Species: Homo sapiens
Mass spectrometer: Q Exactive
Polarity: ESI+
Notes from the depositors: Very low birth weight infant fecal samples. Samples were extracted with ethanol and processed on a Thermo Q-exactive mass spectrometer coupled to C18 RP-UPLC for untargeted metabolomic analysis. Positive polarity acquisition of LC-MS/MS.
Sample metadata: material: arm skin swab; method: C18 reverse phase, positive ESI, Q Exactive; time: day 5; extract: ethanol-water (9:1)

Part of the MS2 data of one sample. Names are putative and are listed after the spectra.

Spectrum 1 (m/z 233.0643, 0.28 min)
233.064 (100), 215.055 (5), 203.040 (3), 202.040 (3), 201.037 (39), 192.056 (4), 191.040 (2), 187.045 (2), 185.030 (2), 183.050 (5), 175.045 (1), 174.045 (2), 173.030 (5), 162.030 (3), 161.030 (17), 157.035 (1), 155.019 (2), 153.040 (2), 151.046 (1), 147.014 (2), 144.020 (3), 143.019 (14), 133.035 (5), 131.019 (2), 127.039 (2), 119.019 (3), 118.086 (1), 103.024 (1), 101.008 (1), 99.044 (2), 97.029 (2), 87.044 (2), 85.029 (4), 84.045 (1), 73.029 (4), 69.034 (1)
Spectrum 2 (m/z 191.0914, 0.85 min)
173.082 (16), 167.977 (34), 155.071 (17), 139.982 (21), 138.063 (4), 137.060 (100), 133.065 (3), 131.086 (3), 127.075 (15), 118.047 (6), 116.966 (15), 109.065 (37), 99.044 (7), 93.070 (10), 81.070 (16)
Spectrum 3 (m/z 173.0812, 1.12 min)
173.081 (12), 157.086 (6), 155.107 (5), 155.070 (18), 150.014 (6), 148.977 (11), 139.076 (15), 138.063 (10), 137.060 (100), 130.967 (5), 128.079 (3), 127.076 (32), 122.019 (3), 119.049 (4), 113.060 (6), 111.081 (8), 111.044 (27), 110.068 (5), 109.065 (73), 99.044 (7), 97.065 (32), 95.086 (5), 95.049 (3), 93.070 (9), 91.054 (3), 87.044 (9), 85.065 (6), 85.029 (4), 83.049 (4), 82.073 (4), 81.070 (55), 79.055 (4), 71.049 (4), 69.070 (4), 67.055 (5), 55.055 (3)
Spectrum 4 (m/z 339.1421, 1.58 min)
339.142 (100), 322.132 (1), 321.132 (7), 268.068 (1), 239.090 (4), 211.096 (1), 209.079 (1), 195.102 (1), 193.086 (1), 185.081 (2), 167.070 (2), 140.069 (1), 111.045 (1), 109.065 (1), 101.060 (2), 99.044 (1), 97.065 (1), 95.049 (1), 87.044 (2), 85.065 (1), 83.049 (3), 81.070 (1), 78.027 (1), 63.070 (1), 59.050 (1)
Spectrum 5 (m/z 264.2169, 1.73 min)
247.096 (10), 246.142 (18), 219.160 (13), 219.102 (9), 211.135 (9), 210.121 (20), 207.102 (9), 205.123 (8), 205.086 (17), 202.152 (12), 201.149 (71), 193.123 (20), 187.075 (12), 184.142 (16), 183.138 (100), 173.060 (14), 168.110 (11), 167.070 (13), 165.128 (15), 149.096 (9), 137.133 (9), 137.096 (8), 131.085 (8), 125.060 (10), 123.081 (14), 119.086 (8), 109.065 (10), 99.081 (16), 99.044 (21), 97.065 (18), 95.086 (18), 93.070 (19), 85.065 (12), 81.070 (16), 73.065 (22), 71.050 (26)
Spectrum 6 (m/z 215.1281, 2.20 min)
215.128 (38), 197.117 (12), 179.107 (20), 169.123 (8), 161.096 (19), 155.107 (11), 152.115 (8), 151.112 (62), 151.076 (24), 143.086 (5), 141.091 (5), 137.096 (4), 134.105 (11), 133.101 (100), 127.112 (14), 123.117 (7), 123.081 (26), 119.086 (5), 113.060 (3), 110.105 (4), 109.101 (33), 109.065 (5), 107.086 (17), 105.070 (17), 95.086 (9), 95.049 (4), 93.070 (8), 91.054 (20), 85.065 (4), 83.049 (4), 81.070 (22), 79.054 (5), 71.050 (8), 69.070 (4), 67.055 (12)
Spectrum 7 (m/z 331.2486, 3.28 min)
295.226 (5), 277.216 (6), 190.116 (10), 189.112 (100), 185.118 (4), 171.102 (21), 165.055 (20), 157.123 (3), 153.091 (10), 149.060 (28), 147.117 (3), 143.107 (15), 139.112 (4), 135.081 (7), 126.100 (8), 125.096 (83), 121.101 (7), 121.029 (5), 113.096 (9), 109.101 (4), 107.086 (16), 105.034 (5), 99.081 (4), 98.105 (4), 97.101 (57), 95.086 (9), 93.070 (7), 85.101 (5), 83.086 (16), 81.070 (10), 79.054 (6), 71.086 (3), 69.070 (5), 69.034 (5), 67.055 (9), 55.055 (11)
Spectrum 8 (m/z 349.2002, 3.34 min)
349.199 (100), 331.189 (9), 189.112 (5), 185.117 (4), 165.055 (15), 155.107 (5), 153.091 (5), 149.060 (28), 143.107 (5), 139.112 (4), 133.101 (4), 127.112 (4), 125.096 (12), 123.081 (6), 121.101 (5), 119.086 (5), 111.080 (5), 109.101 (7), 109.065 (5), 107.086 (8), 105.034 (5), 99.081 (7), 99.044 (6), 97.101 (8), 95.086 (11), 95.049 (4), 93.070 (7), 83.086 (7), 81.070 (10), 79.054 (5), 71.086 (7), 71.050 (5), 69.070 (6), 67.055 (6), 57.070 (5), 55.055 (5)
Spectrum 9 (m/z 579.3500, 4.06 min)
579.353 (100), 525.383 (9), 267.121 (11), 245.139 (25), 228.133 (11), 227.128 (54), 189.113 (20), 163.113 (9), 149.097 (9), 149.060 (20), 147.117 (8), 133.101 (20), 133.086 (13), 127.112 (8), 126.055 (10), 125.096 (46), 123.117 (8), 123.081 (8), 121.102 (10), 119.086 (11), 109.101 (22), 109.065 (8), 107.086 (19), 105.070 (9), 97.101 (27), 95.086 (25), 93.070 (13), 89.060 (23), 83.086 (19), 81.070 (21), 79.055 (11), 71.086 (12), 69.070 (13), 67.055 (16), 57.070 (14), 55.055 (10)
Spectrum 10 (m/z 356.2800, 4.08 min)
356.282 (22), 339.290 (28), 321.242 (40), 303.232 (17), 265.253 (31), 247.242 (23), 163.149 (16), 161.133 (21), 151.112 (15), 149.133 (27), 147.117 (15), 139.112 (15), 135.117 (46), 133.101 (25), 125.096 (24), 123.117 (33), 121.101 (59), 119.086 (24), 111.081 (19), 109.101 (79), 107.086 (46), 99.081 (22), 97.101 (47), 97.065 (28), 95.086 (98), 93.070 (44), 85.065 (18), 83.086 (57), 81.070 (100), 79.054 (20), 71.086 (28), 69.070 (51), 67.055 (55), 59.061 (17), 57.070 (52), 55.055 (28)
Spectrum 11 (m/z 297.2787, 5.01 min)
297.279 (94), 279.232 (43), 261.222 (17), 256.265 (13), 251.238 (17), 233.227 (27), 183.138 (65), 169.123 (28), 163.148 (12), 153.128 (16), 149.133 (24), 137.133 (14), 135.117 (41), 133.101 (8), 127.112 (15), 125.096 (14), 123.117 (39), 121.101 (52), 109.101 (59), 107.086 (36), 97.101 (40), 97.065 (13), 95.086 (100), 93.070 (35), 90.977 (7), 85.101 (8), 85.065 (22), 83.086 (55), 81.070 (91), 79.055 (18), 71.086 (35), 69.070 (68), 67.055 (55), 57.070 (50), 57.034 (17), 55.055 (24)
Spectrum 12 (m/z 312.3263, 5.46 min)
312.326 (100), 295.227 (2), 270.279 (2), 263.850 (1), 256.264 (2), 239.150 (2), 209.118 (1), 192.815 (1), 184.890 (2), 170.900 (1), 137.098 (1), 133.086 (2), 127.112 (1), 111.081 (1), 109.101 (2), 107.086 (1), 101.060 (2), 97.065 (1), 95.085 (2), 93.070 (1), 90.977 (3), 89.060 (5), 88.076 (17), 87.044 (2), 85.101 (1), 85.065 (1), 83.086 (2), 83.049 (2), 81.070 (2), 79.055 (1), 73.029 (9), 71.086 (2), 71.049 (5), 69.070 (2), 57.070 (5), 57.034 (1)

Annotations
1 (233.0643): C7H14NaO7+; most likely C7H14O7 as [M+Na]+. No structure assigned. Class: Organooxygen compounds.
Peaks: m/z 233.064 precursor; m/z 201.037 C6H10NaO6+ loss of CH4O; m/z 183.050 C5H11O7+ loss of C2H3Na; m/z 155.019 C3H7O7+ loss of C4H7Na; m/z 153.040 C4H9O6+ loss of C3H5NaO; m/z 143.019 C2H7O7+ loss of C5H7Na; m/z 127.039 C6H7O3+; m/z 99.044 C5H7O2+; m/z 97.029 C5H5O2+; m/z 87.044 C4H7O2+; m/z 85.029 C4H5O2+; m/z 73.029 C3H5O2+
2 (191.0914): C8H15O5+; most likely C8H14O5 as [M+H]+. No structure assigned.
Peaks: m/z 173.082 C8H13O4+ loss of H2O; m/z 155.071 C8H11O3+ loss of 2 H2O; m/z 137.060 C8H9O2+ loss of 3 H2O; m/z 127.075 C7H11O2+ loss of CH2O2 + H2O; m/z 109.065 C7H9O+ loss of CH6O4; m/z 99.044 C5H7O2+ loss of C3H8O3; m/z 93.070 C7H9+ loss of CH6O5; m/z 81.070 C6H9+
3 (173.0812): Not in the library, but it fragments like Terrein (CC=CC1=CC(=O)C(O)C1O) offset by +18.0106 = +H2O. Ion formula C8H13O4+. Treat the relationship as a lead only.
Peaks: m/z 173.081 precursor; m/z 155.070 C8H11O3+ loss of H2O; m/z 137.060 C8H9O2+ loss of 2 H2O; m/z 127.076 C7H11O2+ loss of CH2O2; m/z 119.049 C8H7O+ loss of 3 H2O; m/z 113.060 C6H9O2+ loss of C2H4O2; m/z 111.081 C7H11O+ loss of CH2O3; m/z 111.044 C6H7O2+ loss of C2H6O2; m/z 109.065 C7H9O+ loss of CH2O2 + H2O; m/z 97.065 C6H9O+ loss of C2H4O3; m/z 95.049 C6H7O+ loss of C2H6O3; m/z 93.070 C7H9+ loss of CH4O4; m/z 91.054 C7H7+ loss of CH6O4; m/z 81.070 C6H9+ loss of C2H4O4; m/z 79.055 C6H7+ loss of C2H6O4
4 (339.1421): C15H24NaO7+; most likely C15H24O7 as [M+Na]+. No structure assigned.
Peaks: m/z 339.142 precursor; m/z 321.132 C15H22NaO6+ loss of H2O; m/z 239.090 C10H16NaO5+; m/z 211.096 C11H15O4+; m/z 209.079 C9H14NaO4+; m/z 195.102 C11H15O3+; m/z 193.086 C11H13O3+; m/z 185.081 C9H13O4+; m/z 167.070 C9H11O3+; m/z 111.045 C6H7O2+; m/z 109.065 C7H9O+; m/z 101.060 C5H9O2+; m/z 99.044 C5H7O2+; m/z 97.065 C6H9O+; m/z 95.049 C6H7O+; m/z 87.044 C4H7O2+; m/z 85.065 C5H9O+; m/z 83.049 C5H7O+; m/z 81.070 C6H9+; m/z 59.050 C3H7O+
5 (264.2169): Composition C13H30NO4+; not identified further.
Peaks: m/z 219.160 C11H23O4+ loss of C2H7N; m/z 201.149 C11H21O3+ loss of C2H9NO; m/z 183.138 C11H19O2+ loss of C2H11NO2; m/z 165.128 C11H17O+ loss of C2H13NO3; m/z 137.133 C10H17+; m/z 137.096 C9H13O+; m/z 131.085 C10H11+; m/z 125.060 C7H9O2+; m/z 119.086 C9H11+; m/z 109.065 C7H9O+; m/z 99.081 C6H11O+; m/z 99.044 C5H7O2+; m/z 97.065 C6H9O+; m/z 95.086 C7H11+; m/z 93.070 C7H9+; m/z 85.065 C5H9O+; m/z 81.070 C6H9+; m/z 73.065 C4H9O+; m/z 71.050 C4H7O+
6 (215.1281): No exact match. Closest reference: FA 12:2;O2 ([M+H]+ 229.1434), shifted by -14.0157 (-CH2). That gives C11H18O4 ([M+H]+). The scaffold is a hypothesis.
Peaks: m/z 215.128 precursor; m/z 179.107 C11H15O2+ loss of 2 H2O; m/z 169.123 C10H17O2+ loss of CH2O2; m/z 161.096 C11H13O+ loss of 3 H2O; m/z 151.112 C10H15O+ loss of CH2O2 + H2O; m/z 143.086 C11H11+ loss of H8O4; m/z 141.091 C8H13O2+ loss of C3H6O2; m/z 133.101 C10H13+ loss of CH6O4; m/z 123.117 C9H15+ loss of C2H4O4; m/z 119.086 C9H11+ loss of C2H8O4; m/z 113.060 C6H9O2+; m/z 109.101 C8H13+; m/z 109.065 C7H9O+; m/z 107.086 C8H11+; m/z 105.070 C8H9+; m/z 95.086 C7H11+; m/z 95.049 C6H7O+; m/z 93.070 C7H9+; m/z 91.054 C7H7+; m/z 85.065 C5H9O+; m/z 83.049 C5H7O+; m/z 81.070 C6H9+; m/z 79.054 C6H7+; m/z 71.050 C4H7O+; m/z 69.070 C5H9+; m/z 67.055 C5H7+
7 (331.2486): C18H35O5+; most likely C18H34O5 as [M+H]+. No structure assigned.
Peaks: m/z 295.226 C18H31O3+ loss of 2 H2O; m/z 277.216 C18H29O2+ loss of 3 H2O; m/z 189.112 C9H17O4+; m/z 185.118 C10H17O3+; m/z 171.102 C9H15O3+; m/z 153.091 C9H13O2+; m/z 149.060 C9H9O2+; m/z 143.107 C8H15O2+; m/z 139.112 C9H15O+; m/z 135.081 C9H11O+; m/z 121.029 C7H5O2+; m/z 113.096 C7H13O+; m/z 107.086 C8H11+; m/z 105.034 C7H5O+; m/z 97.101 C7H13+; m/z 95.086 C7H11+; m/z 93.070 C7H9+; m/z 85.101 C6H13+; m/z 83.086 C6H11+; m/z 81.070 C6H9+; m/z 79.054 C6H7+; m/z 69.070 C5H9+; m/z 69.034 C4H5O+; m/z 67.055 C5H7+; m/z 55.055 C4H7+
8 (349.2002): Unassigned.
9 (579.3500): Composition C30H52NaO9+; not identified further. This ion alone may not settle the call.
Peaks: m/z 579.353 precursor; m/z 267.121 C12H20NaO5+; m/z 245.139 C12H21O5+; m/z 227.128 C12H19O4+; m/z 189.113 C9H17O4+; m/z 163.113 C11H15O+; m/z 149.097 C10H13O+; m/z 149.060 C9H9O2+; m/z 147.117 C11H15+; m/z 133.101 C10H13+; m/z 133.086 C6H13O3+; m/z 127.112 C8H15O+; m/z 123.117 C9H15+; m/z 119.086 C9H11+; m/z 109.101 C8H13+; m/z 109.065 C7H9O+; m/z 107.086 C8H11+; m/z 105.070 C8H9+; m/z 97.101 C7H13+; m/z 95.086 C7H11+; m/z 93.070 C7H9+; m/z 89.060 C4H9O2+; m/z 83.086 C6H11+; m/z 81.070 C6H9+; m/z 79.055 C6H7+; m/z 71.086 C5H11+; m/z 69.070 C5H9+; m/z 67.055 C5H7+; m/z 57.070 C4H9+; m/z 55.055 C4H7+
10 (356.2800): Level 3: related to the [M+NH4]+ ion of 14-hydroxy-14-(hydroxymethyl)-5,9-dimethyltetracyclo[11.2.1.0,.0,]hexadecane-5-carboxylic acid, CC1(C(=O)O)CCCC2(C)C3CCC4CC3(CCC12)CC4(O)CO, with +H2 (+2.0157 Da). That gives C20H34O4 ([M+NH4]+). Most simply two more hydrogens (a reduced form), position undetermined. Treat the relationship as a lead only.
Peaks: m/z 356.282 precursor; m/z 161.133 C12H17+; m/z 149.133 C11H17+; m/z 147.117 C11H15+; m/z 135.117 C10H15+; m/z 133.101 C10H13+; m/z 123.117 C9H15+; m/z 119.086 C9H11+; m/z 111.081 C7H11O+; m/z 109.101 C8H13+; m/z 107.086 C8H11+; m/z 99.081 C6H11O+; m/z 97.101 C7H13+; m/z 97.065 C6H9O+; m/z 95.086 C7H11+; m/z 93.070 C7H9+; m/z 85.065 C5H9O+; m/z 83.086 C6H11+; m/z 81.070 C6H9+; m/z 79.054 C6H7+; m/z 71.086 C5H11+; m/z 69.070 C5H9+; m/z 67.055 C5H7+; m/z 57.070 C4H9+; m/z 55.055 C4H7+
11 (297.2787): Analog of FA 18:1; mass difference +14.0157, +CH2. So [M+H]+ of C19H36O2. Suggests one more CH2 (methylated form or homolog). Treat the relationship as a lead only.
Peaks: m/z 297.279 precursor; m/z 233.227 C17H29+ loss of C2H8O2; m/z 163.148 C12H19+; m/z 153.128 C10H17O+; m/z 149.133 C11H17+; m/z 137.133 C10H17+; m/z 135.117 C10H15+; m/z 133.101 C10H13+; m/z 127.112 C8H15O+; m/z 123.117 C9H15+; m/z 109.101 C8H13+; m/z 107.086 C8H11+; m/z 97.101 C7H13+; m/z 97.065 C6H9O+; m/z 95.086 C7H11+; m/z 93.070 C7H9+; m/z 85.101 C6H13+; m/z 85.065 C5H9O+; m/z 83.086 C6H11+; m/z 81.070 C6H9+; m/z 79.055 C6H7+; m/z 71.086 C5H11+; m/z 69.070 C5H9+; m/z 67.055 C5H7+; m/z 57.070 C4H9+; m/z 57.034 C3H5O+; m/z 55.055 C4H7+
12 (312.3263): Composition C20H42NO+; not identified further.
Candidates for C20H41NO [M+H]+, with the chance of each: 6% 4-hexadecylmorpholine, CCCCCCCCCCCCCCCCN1CCOCC1; 4% Icosanamide, CCCCCCCCCCCCCCCCCCCC(N)=O; 90% something else
Peaks: m/z 312.326 precursor; m/z 270.279 C17H36NO+ loss of C3H6; m/z 256.264 C16H34NO+ loss of C4H8; m/z 127.112 C8H15O+; m/z 111.081 C7H11O+; m/z 109.101 C8H13+; m/z 107.086 C8H11+; m/z 97.065 C6H9O+; m/z 95.085 C7H11+; m/z 93.070 C7H9+; m/z 88.076 C4H10NO+; m/z 85.101 C6H13+; m/z 85.065 C5H9O+; m/z 83.086 C6H11+; m/z 83.049 C5H7O+; m/z 81.070 C6H9+; m/z 79.055 C6H7+; m/z 71.086 C5H11+; m/z 71.049 C4H7O+; m/z 69.070 C5H9+; m/z 57.070 C4H9+; m/z 57.034 C3H5O+
